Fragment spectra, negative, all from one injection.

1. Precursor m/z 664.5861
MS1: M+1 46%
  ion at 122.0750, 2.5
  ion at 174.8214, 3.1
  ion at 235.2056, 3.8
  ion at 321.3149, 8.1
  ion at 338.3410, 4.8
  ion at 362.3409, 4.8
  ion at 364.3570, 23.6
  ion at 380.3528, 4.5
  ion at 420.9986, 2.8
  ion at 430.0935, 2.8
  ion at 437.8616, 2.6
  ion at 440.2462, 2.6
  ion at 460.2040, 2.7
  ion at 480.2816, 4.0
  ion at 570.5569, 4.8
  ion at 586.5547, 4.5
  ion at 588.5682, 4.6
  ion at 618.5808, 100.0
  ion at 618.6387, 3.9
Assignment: Composition C41H78NO5-; not identified further. Class: Fatty Acyls. Confidence 1.00. RT 9.5 min. Energy setting: 35.
Peaks:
  321.3149 C22H41O-
  338.3410 C22H44NO-
  362.3409 C24H44NO-
  364.3570 C24H46NO-
  380.3528 C24H46NO2-
  570.5569 C39H72NO- loss of C2H6O4
  586.5547 C39H72NO2- loss of C2H6O3
  588.5682 C39H74NO2- loss of C2H4O3
  618.5808 C40H76NO3- loss of CH2O2

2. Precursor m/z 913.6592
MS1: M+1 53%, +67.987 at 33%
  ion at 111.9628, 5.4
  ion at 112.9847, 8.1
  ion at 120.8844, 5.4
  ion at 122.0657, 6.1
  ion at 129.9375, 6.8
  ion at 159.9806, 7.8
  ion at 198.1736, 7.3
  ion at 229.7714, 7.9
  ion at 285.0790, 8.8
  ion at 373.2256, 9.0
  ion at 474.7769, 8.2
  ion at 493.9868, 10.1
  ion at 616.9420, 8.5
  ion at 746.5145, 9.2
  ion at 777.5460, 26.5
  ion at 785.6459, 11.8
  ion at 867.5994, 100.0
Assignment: Composition C48H95N2NaO10P-; not identified further. Another ion of the same compound would help confirm this. Confidence 0.96. RT 9.5 min. Energy setting: 35.
Peaks:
  112.9847 C2H2NaO4-
  159.9806 C4H3NO4P-
  867.5994 C47H89NaO10P- loss of CH6N2

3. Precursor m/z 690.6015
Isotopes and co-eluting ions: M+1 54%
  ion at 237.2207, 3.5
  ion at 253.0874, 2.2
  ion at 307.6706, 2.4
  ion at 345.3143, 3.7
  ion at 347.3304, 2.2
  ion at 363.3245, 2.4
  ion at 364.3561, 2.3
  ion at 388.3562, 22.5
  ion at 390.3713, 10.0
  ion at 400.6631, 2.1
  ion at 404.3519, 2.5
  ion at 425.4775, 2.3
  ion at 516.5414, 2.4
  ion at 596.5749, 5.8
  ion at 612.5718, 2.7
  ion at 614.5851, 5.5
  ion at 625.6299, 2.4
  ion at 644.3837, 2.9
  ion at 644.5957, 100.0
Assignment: Composition C43H80NO5-; not identified further. Confidence 1.00. RT 9.5 min. Energy setting: 35.
Peaks:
  388.3562 C26H46NO-
  390.3713 C26H48NO-
  596.5749 C41H74NO- loss of C2H6O4
  614.5851 C41H76NO2- loss of C2H4O3
  644.5957 C42H78NO3- loss of CH2O2

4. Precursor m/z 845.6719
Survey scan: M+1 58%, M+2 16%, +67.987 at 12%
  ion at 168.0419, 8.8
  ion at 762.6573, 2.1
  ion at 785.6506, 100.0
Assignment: [M+HCOO]- of SM 41:1;O2, C46H93N2O6P (rule-based lipid annotation). RT 9.5 min. Energy setting: 35.
Peaks:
  168.0419 C4H11NO4P-
  785.6506 C45H90N2O6P- loss of C2H4O2

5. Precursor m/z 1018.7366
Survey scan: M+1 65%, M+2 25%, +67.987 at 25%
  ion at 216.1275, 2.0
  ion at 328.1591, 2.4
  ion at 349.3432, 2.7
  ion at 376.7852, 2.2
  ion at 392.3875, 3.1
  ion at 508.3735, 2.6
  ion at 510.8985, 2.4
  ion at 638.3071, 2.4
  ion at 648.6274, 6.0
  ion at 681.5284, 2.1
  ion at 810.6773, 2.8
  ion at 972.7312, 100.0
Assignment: Composition C55H104NO15-; not identified further. Class: Sphingolipids. Confidence 0.99. RT 9.5 min. Energy setting: 35.
Peaks:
  648.6274 C42H82NO3-
  972.7312 C54H102NO13- loss of CH2O2

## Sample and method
Sample origin: Homo sapiens
Instrument: Obitrap ID-X Tribrid
This injection: decomposition stage: Skeletonised; time: 872 days post-mortem; clinical group: deceased body donor; method: HILIC, negative ESI, metabolomics; material: tibial bone
Title: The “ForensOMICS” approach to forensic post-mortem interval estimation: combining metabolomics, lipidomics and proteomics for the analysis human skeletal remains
